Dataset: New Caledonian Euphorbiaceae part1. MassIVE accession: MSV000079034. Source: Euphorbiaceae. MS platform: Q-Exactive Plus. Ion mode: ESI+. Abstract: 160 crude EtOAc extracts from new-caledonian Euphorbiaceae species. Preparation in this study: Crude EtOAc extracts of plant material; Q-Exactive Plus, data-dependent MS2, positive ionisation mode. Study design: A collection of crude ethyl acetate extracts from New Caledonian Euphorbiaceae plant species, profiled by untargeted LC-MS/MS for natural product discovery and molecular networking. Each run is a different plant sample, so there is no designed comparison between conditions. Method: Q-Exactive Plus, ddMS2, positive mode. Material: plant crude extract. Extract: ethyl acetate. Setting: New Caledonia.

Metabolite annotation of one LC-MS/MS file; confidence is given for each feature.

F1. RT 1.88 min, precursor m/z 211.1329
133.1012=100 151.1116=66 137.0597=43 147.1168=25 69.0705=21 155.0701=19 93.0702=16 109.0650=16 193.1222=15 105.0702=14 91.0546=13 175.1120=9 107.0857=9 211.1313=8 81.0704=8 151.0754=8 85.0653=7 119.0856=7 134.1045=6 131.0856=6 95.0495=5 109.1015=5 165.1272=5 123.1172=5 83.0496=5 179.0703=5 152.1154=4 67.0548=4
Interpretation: [M+H]+ of Jasmonic acid (C12H18O3); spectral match. CCC=CCC1C(=O)CCC1CC(=O)O.
Peaks: 211.1313 C12H19O3+ precursor; 193.1222 C12H17O2+ (loss of H2O); 175.1120 C12H15O+ (loss of 2 H2O); 165.1272 C11H17O+ (loss of CH2O2); 155.0701 C8H11O3+ from *CC1C(=O)CCC1CC(=O)O; 151.1116 C10H15O+ from *C1CCC(=O)C1CC=CCC; 151.0754 C9H11O2+ (loss of C3H8O); 137.0597 C8H9O2+ (loss of C4H10O); 119.0856 C9H11+ (loss of C3H8O3); 109.1015 C8H13+; 109.0650 C7H9O+; 107.0857 C8H11+; 105.0702 C8H9+; 95.0495 C6H7O+; 93.0702 C7H9+; 91.0546 C7H7+; 85.0653 C5H9O+; 83.0496 C5H7O+; 81.0704 C6H9+; 69.0705 C5H9+ from *CC=CCC; 67.0548 C5H7+

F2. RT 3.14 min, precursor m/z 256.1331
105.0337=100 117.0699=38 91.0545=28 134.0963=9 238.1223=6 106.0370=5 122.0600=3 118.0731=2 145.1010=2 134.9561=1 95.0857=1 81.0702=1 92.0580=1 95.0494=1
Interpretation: Level 2: N-Benzoyl-L-phenylalaninol | C16H17NO2 | [M+H]+ | O=C(NC(CO)Cc1ccccc1)c1ccccc1. Belongs to Benzenoids > Benzene and substituted derivatives.
Peaks: 238.1223 C16H16NO+ (loss of H2O); 134.0963 C9H12N+; 122.0600 C7H8NO+ from *NC(=O)c1ccccc1; 117.0699 C9H9+; 105.0337 C7H5O+ benzoyl; 95.0494 C6H7O+; 91.0545 C7H7+ benzyl/tropylium

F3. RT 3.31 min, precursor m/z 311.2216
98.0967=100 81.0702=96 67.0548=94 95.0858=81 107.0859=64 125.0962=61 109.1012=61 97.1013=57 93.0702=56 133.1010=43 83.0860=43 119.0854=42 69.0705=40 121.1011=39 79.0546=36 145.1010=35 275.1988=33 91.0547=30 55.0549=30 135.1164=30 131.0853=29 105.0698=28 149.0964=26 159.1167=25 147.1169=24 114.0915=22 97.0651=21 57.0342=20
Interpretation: Level 4: C18H30O4 | [M+H]+.
Peaks: 149.0964 C10H13O+; 125.0962 C8H13O+; 119.0854 C9H11+; 109.1012 C8H13+; 107.0859 C8H11+; 105.0698 C8H9+; 97.1013 C7H13+; 97.0651 C6H9O+; 95.0858 C7H11+; 93.0702 C7H9+; 91.0547 C7H7+; 83.0860 C6H11+; 81.0702 C6H9+; 79.0546 C6H7+; 69.0705 C5H9+; 67.0548 C5H7+; 57.0342 C3H5O+; 55.0549 C4H7+

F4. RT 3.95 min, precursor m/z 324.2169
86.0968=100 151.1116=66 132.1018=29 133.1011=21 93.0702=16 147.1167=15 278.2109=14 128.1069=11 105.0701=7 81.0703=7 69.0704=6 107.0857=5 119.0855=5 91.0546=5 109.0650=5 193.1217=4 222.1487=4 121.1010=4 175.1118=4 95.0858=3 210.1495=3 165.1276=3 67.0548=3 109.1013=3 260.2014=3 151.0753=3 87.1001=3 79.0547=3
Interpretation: Level 2: JA-L-Ile | C18H29NO4 | [M+H]+ | CCC=CCC1C(=O)CCC1CC(=O)NC(C(=O)O)C(C)CC Regioisomers cannot be ruled out by MS2. (Carboxylic acids and derivatives).
Peaks: 278.2109 C17H28NO2+ (loss of CH2O2); 260.2014 C17H26NO+ (loss of CH2O2 + H2O); 222.1487 C13H20NO2+; 210.1495 C12H20NO2+; 193.1217 C12H17O2+; 175.1118 C12H15O+; 165.1276 C11H17O+; 151.1116 C10H15O+; 132.1018 C6H14NO2+; 128.1069 C7H14NO+; 119.0855 C9H11+; 109.1013 C8H13+; 109.0650 C7H9O+; 107.0857 C8H11+; 105.0701 C8H9+; 95.0858 C7H11+; 93.0702 C7H9+; 91.0546 C7H7+; 86.0968 C5H12N+; 81.0703 C6H9+; 79.0547 C6H7+; 69.0704 C5H9+; 67.0548 C5H7+

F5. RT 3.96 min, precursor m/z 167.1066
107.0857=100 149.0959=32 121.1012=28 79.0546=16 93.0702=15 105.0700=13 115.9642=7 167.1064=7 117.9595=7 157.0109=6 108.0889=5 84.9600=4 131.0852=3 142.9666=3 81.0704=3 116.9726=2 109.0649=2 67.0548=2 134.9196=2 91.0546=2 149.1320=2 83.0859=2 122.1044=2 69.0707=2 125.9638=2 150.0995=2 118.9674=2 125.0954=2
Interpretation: Unknown.

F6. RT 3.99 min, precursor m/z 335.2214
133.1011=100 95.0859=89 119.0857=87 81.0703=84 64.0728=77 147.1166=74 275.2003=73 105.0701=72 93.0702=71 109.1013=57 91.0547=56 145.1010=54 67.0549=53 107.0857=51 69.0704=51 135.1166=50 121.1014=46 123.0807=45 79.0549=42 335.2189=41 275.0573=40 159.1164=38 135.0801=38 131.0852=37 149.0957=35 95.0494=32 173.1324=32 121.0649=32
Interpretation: Tentative: 7-hydroxy-1,4a-dimethyl-9-oxo-7-propan-2-yl-2,3,4,4b,5,6,10,10a-octahydrophenanthrene-1-carboxylic acid (C20H30O4, [M+H]+), CC(C)C1(O)C=C2C(=O)CC3C(C)(C(=O)O)CCCC3(C)C2CC1, or a close isomer. Compound class: Lipids and lipid-like molecules / Prenol lipids.
Peaks: 335.2189 C20H31O4+ precursor; 173.1324 C13H17+; 149.0957 C10H13O+; 135.0801 C9H11O+; 123.0807 C8H11O+; 121.0649 C8H9O+; 119.0857 C9H11+; 109.1013 C8H13+; 107.0857 C8H11+; 105.0701 C8H9+; 95.0859 C7H11+; 95.0494 C6H7O+; 93.0702 C7H9+; 91.0547 C7H7+; 81.0703 C6H9+; 79.0549 C6H7+; 69.0704 C5H9+; 67.0549 C5H7+

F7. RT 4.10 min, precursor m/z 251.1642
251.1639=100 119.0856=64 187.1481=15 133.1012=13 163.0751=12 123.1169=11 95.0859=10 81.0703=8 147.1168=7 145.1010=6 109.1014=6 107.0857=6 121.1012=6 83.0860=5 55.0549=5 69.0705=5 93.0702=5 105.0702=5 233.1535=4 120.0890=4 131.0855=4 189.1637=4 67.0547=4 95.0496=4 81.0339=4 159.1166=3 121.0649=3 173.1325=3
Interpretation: [M+H]+ of C15H22O3; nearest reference C=C1CCCC2(C)CCC(C(=C)C(=O)O)C(O)C12, or a close isomer.
Peaks: 251.1639 C15H23O3+ precursor; 233.1535 C15H21O2+ (loss of H2O); 187.1481 C14H19+ (loss of CH2O2 + H2O); 163.0751 C10H11O2+ (loss of C5H12O); 119.0856 C9H11+; 109.1014 C8H13+; 107.0857 C8H11+; 105.0702 C8H9+; 95.0859 C7H11+; 93.0702 C7H9+; 81.0703 C6H9+; 69.0705 C5H9+; 67.0547 C5H7+; 55.0549 C4H7+

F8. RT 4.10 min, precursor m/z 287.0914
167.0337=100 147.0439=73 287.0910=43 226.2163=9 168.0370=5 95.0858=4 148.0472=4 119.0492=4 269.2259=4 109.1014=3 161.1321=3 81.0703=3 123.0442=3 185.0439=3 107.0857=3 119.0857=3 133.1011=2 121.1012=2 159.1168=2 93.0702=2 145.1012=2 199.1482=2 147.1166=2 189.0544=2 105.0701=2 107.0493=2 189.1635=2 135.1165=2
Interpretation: Level 3: C16H14O5 | [M+H]+ | Sakuranetin or isomer | COc1cc(O)c2c(c1)OC(c1ccc(O)cc1)CC2=O.
Peaks: 287.0910 C16H15O5+ precursor; 189.0544 C11H9O3+ (loss of C5H6O2); 167.0337 C8H7O4+; 147.0439 C9H7O2+; 123.0442 C7H7O2+; 119.0492 C8H7O+

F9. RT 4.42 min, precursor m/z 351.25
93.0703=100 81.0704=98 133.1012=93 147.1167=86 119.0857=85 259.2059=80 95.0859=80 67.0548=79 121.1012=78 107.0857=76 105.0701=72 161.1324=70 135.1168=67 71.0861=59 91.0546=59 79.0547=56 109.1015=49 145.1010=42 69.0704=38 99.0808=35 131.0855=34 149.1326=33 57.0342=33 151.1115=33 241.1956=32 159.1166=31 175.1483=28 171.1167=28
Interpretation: Formula C19H36O4, ion [M+Na]+. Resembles 1,2-dihydroxyheptadec-16-en-4-yl acetate (C=CCCCCCCCCCCCC(CC(O)CO)OC(C)=O) but not peak for peak; possibly an isomer. The spectrum does not place double bonds or branches. Compound class: Lipids and lipid-like molecules / Fatty Acyls.
Peaks: 259.2059 C18H27O+ (loss of CH9NaO3); 161.1324 C12H17+; 149.1326 C11H17+; 119.0857 C9H11+; 109.1015 C8H13+; 107.0857 C8H11+; 105.0701 C8H9+; 99.0808 C6H11O+; 95.0859 C7H11+; 93.0703 C7H9+; 91.0546 C7H7+; 81.0704 C6H9+; 79.0547 C6H7+; 71.0861 C5H11+; 69.0704 C5H9+; 67.0548 C5H7+

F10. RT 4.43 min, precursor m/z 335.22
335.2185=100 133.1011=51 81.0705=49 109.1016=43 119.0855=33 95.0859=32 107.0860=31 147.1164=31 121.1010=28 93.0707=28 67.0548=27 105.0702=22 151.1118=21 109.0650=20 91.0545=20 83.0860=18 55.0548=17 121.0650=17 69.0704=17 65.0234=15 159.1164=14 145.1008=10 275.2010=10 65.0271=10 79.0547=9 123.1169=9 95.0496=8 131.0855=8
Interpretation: [M+H]+ of C20H30O4. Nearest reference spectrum 7-hydroxy-1,4a-dimethyl-9-oxo-7-propan-2-yl-2,3,4,4b,5,6,10,10a-octahydrophenanthrene-1-carboxylic acid, C12=CC(O)(C(C)C)CCC1C1(C)CCCC(C)(C(=O)O)C1CC2=O; the fit is partial, so an isomer is as likely. The isomer 14-deoxyandrographolide (C=C1CCC2C(C)(CO)C(O)CCC2(C)C1CCC1=CCOC1=O) fits about as well. (Lipids and lipid-like molecules / Prenol lipids).
Peaks: 335.2185 C20H31O4+ precursor; 121.0650 C8H9O+; 119.0855 C9H11+; 109.1016 C8H13+; 109.0650 C7H9O+; 107.0860 C8H11+; 105.0702 C8H9+; 95.0859 C7H11+; 95.0496 C6H7O+; 93.0707 C7H9+; 91.0545 C7H7+; 81.0705 C6H9+; 79.0547 C6H7+; 69.0704 C5H9+; 67.0548 C5H7+; 55.0548 C4H7+

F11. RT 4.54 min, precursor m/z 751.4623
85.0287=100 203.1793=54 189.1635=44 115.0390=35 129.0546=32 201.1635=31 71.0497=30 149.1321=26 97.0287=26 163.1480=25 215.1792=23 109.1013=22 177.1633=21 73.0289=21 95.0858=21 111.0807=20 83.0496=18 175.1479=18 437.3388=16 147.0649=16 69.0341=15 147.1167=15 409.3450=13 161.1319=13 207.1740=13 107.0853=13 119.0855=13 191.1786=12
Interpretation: Level 3: C41H66O12 | [M+H]+ | alpha-Hederin or isomer | CC1OC(OC2C(OC3CCC4(C)C(CCC5(C)C4CC=C4C6CC(C)(C)CCC6(C(=O)O)CCC45C)C3(C)CO)OCC(O)C2O)C(O)C(O)C1O.
Peaks: 409.3450 C29H45O+; 215.1792 C16H23+; 207.1740 C14H23O+; 203.1793 C15H23+; 201.1635 C15H21+; 191.1786 C14H23+; 189.1635 C14H21+; 177.1633 C13H21+; 175.1479 C13H19+; 163.1480 C12H19+; 161.1319 C12H17+; 149.1321 C11H17+; 147.0649 C6H11O4+; 129.0546 C6H9O3+; 119.0855 C9H11+; 115.0390 C5H7O3+; 111.0807 C7H11O+; 109.1013 C8H13+; 107.0853 C8H11+; 97.0287 C5H5O2+; 95.0858 C7H11+; 85.0287 C4H5O2+; 83.0496 C5H7O+; 71.0497 C4H7O+

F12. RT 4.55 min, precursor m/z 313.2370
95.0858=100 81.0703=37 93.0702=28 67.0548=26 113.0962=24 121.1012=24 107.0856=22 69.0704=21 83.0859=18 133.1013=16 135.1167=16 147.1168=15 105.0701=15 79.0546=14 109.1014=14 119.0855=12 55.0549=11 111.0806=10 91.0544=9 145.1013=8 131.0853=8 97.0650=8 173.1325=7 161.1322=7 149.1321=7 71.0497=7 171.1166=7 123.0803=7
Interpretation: [M+H]+ of C18H32O4. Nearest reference: FA 18:2;O2; the fit is partial. The places of the oxygens and of any double bond are not determined. (fatty acid).
Peaks: 171.1166 C13H15+; 161.1322 C12H17+; 149.1321 C11H17+; 111.0806 C7H11O+; 109.1014 C8H13+; 107.0856 C8H11+; 105.0701 C8H9+; 95.0858 C7H11+; 93.0702 C7H9+; 83.0859 C6H11+; 81.0703 C6H9+; 69.0704 C5H9+; 67.0548 C5H7+; 55.0549 C4H7+

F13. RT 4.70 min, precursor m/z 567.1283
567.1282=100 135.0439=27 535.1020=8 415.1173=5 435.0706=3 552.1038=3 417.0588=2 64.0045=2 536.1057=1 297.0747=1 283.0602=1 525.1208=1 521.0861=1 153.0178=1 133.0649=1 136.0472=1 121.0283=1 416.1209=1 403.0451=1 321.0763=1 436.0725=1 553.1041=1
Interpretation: [M+H]+ of Isoginkgetin (C32H22O10); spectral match. COc1ccc(-c2cc(=O)c3c(O)cc(O)c(-c4cc(-c5cc(=O)c6c(O)cc(O)cc6o5)ccc4OC)c3o2)cc1.
Peaks: 567.1282 C32H23O10+ precursor; 552.1038 C31H20O10+•; 535.1020 C31H19O9+ (loss of CH4O); 521.0861 C30H17O9+ (loss of C2H6O); 435.0706 C23H15O9+; 417.0588 C23H13O8+; 415.1173 C25H19O6+; 297.0747 C17H13O5+; 283.0602 C16H11O5+; 153.0178 C7H5O4+; 135.0439 C8H7O2+; 121.0283 C7H5O2+

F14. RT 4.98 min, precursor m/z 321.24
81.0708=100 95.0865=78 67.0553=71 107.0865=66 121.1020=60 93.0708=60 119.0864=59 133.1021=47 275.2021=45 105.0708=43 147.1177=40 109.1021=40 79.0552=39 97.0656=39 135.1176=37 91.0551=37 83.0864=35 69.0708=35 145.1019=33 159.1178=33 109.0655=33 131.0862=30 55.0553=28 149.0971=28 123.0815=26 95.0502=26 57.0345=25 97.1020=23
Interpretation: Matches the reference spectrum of 5-(1,2,4a,5-tetramethyl-7-oxo-3,4,8,8a-tetrahydro-2H-naphthalen-1-yl)-3-methylpentanoic acid. Formula C20H32O3, ion [M+H]+, structure CC1=CC(=O)CC2C1(C)CCC(C)C2(C)CCC(C)CC(=O)O. No standard was run, so an isomer is possible. Belongs to Lipids and lipid-like molecules > Prenol lipids.
Peaks: 149.0971 C10H13O+; 123.0815 C8H11O+; 119.0864 C9H11+; 109.1021 C8H13+; 109.0655 C7H9O+; 107.0865 C8H11+; 105.0708 C8H9+; 97.1020 C7H13+; 97.0656 C6H9O+; 95.0865 C7H11+; 95.0502 C6H7O+; 93.0708 C7H9+; 91.0551 C7H7+; 83.0864 C6H11+; 81.0708 C6H9+; 79.0552 C6H7+; 69.0708 C5H9+; 67.0553 C5H7+; 55.0553 C4H7+

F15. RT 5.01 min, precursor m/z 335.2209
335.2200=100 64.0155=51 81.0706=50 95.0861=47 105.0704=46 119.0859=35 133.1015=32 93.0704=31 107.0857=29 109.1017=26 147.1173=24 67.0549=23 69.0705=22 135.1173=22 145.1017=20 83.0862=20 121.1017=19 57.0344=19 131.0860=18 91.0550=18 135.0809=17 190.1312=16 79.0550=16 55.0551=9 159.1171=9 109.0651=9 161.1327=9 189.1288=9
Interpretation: Formula only (level 4): C20H30O4, [M+H]+.
Peaks: 335.2200 C20H31O4+ precursor; 189.1288 C13H17O+; 161.1327 C12H17+; 135.0809 C9H11O+; 119.0859 C9H11+; 109.1017 C8H13+; 109.0651 C7H9O+; 107.0857 C8H11+; 105.0704 C8H9+; 95.0861 C7H11+; 93.0704 C7H9+; 91.0550 C7H7+; 83.0862 C6H11+; 81.0706 C6H9+; 79.0550 C6H7+; 69.0705 C5H9+; 67.0549 C5H7+; 57.0344 C3H5O+; 55.0551 C4H7+

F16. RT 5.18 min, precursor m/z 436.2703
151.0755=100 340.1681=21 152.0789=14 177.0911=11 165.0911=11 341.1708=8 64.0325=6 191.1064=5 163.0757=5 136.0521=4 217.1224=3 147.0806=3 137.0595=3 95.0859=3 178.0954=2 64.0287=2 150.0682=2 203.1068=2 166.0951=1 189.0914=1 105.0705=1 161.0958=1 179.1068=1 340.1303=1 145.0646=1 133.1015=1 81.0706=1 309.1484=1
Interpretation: Formula C24H34O6, ion [M+NH4]+. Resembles 4-[(2R,3R)-3-[(3,4-dimethoxyphenyl)methyl]-4-methoxy-2-(methoxymethyl)butyl]-1,2-dimethoxybenzene (COCC(Cc1ccc(OC)c(OC)c1)C(COC)Cc1ccc(OC)c(OC)c1) but not peak for peak; possibly an isomer.
Peaks: 340.1681 C21H24O4+•; 217.1224 C14H17O2+; 203.1068 C13H15O2+; 191.1064 C12H15O2+; 189.0914 C12H13O2+; 179.1068 C11H15O2+; 177.0911 C11H13O2+; 165.0911 C10H13O2+; 163.0757 C10H11O2+; 161.0958 C11H13O+; 151.0755 C9H11O2+; 147.0806 C10H11O+; 145.0646 C10H9O+; 137.0595 C8H9O2+

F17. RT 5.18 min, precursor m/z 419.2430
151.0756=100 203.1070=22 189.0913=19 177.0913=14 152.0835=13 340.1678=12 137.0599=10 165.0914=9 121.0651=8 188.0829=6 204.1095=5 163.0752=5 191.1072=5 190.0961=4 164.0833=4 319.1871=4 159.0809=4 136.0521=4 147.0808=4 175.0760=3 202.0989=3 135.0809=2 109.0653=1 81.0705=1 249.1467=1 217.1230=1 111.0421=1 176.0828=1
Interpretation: Tentative: 4-[(2R,3R)-3-[(3,4-dimethoxyphenyl)methyl]-4-methoxy-2-(methoxymethyl)butyl]-1,2-dimethoxybenzene (C24H34O6, [M+H]+), COCC(Cc1ccc(OC)c(OC)c1)C(COC)Cc1ccc(OC)c(OC)c1, or a close isomer.
Peaks: 340.1678 C21H24O4+•; 217.1230 C14H17O2+; 203.1070 C13H15O2+; 191.1072 C12H15O2+; 189.0913 C12H13O2+; 177.0913 C11H13O2+; 175.0760 C11H11O2+; 165.0914 C10H13O2+; 163.0752 C10H11O2+; 151.0756 C9H11O2+; 147.0808 C10H11O+; 137.0599 C8H9O2+; 135.0809 C9H11O+; 121.0651 C8H9O+

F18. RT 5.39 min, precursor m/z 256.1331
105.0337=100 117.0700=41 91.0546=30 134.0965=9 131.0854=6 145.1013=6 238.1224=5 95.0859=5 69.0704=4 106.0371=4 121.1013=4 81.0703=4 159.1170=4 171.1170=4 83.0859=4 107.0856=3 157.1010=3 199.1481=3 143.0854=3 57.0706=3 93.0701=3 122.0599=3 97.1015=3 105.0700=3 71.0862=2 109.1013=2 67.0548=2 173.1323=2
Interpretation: C16H17NO2, [M+H]+: N-Benzoyl-L-phenylalaninol or an isomer (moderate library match). O=C(NC(CO)Cc1ccccc1)c1ccccc1. Belongs to Benzene and substituted derivatives.
Peaks: 238.1224 C16H16NO+ (loss of H2O); 134.0965 C9H12N+; 122.0599 C7H8NO+; 117.0700 C9H9+; 105.0337 C7H5O+; 91.0546 C7H7+

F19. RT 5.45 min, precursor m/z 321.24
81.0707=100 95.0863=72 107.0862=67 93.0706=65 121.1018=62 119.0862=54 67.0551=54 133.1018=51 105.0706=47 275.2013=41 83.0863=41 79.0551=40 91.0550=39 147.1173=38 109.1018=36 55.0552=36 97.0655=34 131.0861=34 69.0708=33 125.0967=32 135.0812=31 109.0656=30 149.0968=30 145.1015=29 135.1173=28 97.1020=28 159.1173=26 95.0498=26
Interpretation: [M+H]+ of 5-(1,2,4a,5-tetramethyl-7-oxo-3,4,8,8a-tetrahydro-2H-naphthalen-1-yl)-3-methylpentanoic acid (C20H32O3); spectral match. CC1=CC(=O)CC2C1(C)CCC(C)C2(C)CCC(C)CC(=O)O. Class: Prenol lipids.
Peaks: 149.0968 C10H13O+; 135.0812 C9H11O+; 119.0862 C9H11+; 109.1018 C8H13+; 109.0656 C7H9O+; 107.0862 C8H11+; 105.0706 C8H9+; 97.1020 C7H13+; 97.0655 C6H9O+; 95.0863 C7H11+; 95.0498 C6H7O+; 93.0706 C7H9+; 91.0550 C7H7+; 83.0863 C6H11+; 81.0707 C6H9+; 79.0551 C6H7+; 69.0708 C5H9+; 67.0551 C5H7+; 55.0552 C4H7+

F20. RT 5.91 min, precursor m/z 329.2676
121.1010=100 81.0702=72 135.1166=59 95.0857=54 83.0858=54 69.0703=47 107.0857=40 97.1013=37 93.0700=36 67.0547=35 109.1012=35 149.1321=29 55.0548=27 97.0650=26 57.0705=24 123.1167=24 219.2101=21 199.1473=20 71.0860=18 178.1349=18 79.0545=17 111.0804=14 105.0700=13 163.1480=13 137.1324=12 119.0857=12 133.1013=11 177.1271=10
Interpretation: Lipid MG 16:1 (C19H36O4, [M+H]+), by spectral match. Class: monoacylglycerol.
Peaks: 219.2101 C16H27+; 163.1480 C12H19+; 149.1321 C11H17+; 137.1324 C10H17+; 119.0857 C9H11+; 111.0804 C7H11O+; 109.1012 C8H13+; 107.0857 C8H11+; 105.0700 C8H9+; 97.1013 C7H13+; 97.0650 C6H9O+; 95.0857 C7H11+; 93.0700 C7H9+; 83.0858 C6H11+; 81.0702 C6H9+; 79.0545 C6H7+; 71.0860 C5H11+; 69.0703 C5H9+; 67.0547 C5H7+; 57.0705 C4H9+; 55.0548 C4H7+

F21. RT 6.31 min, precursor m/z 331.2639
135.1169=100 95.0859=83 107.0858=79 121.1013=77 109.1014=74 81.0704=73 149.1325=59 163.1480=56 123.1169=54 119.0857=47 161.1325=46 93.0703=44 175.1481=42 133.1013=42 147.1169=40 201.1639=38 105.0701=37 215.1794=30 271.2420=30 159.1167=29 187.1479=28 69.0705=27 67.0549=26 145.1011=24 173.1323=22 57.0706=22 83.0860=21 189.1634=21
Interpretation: Level 3: C22H34O2 | [M+H]+ | FA 20:5 ethyl ester or isomer. The isomer FA 22:5 fits about as well.
Peaks: 201.1639 C15H21+; 189.1634 C14H21+; 187.1479 C14H19+; 175.1481 C13H19+; 173.1323 C13H17+; 163.1480 C12H19+; 161.1325 C12H17+; 149.1325 C11H17+; 119.0857 C9H11+; 109.1014 C8H13+; 107.0858 C8H11+; 105.0701 C8H9+; 95.0859 C7H11+; 93.0703 C7H9+; 81.0704 C6H9+; 69.0705 C5H9+; 67.0549 C5H7+

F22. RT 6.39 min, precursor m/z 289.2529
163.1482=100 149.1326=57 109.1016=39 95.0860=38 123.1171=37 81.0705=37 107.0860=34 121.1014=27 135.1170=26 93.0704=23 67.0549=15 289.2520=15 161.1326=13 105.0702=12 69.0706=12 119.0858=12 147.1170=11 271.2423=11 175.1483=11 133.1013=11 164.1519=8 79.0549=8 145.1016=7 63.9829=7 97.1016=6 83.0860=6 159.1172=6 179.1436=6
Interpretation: [M+H-H2O]+ of C20H34O2; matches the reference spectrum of CC(=CCCC(C)C1CCC(C)C12CC=C(C)C(O)C2)CO. Could also be FA 20:3.
Peaks: 289.2520 C20H33O+ precursor; 271.2423 C20H31+ (loss of H2O); 175.1483 C13H19+; 163.1482 C12H19+; 161.1326 C12H17+; 149.1326 C11H17+; 119.0858 C9H11+; 109.1016 C8H13+; 107.0860 C8H11+; 105.0702 C8H9+; 95.0860 C7H11+; 93.0704 C7H9+; 83.0860 C6H11+; 81.0705 C6H9+; 79.0549 C6H7+; 69.0706 C5H9+; 67.0549 C5H7+
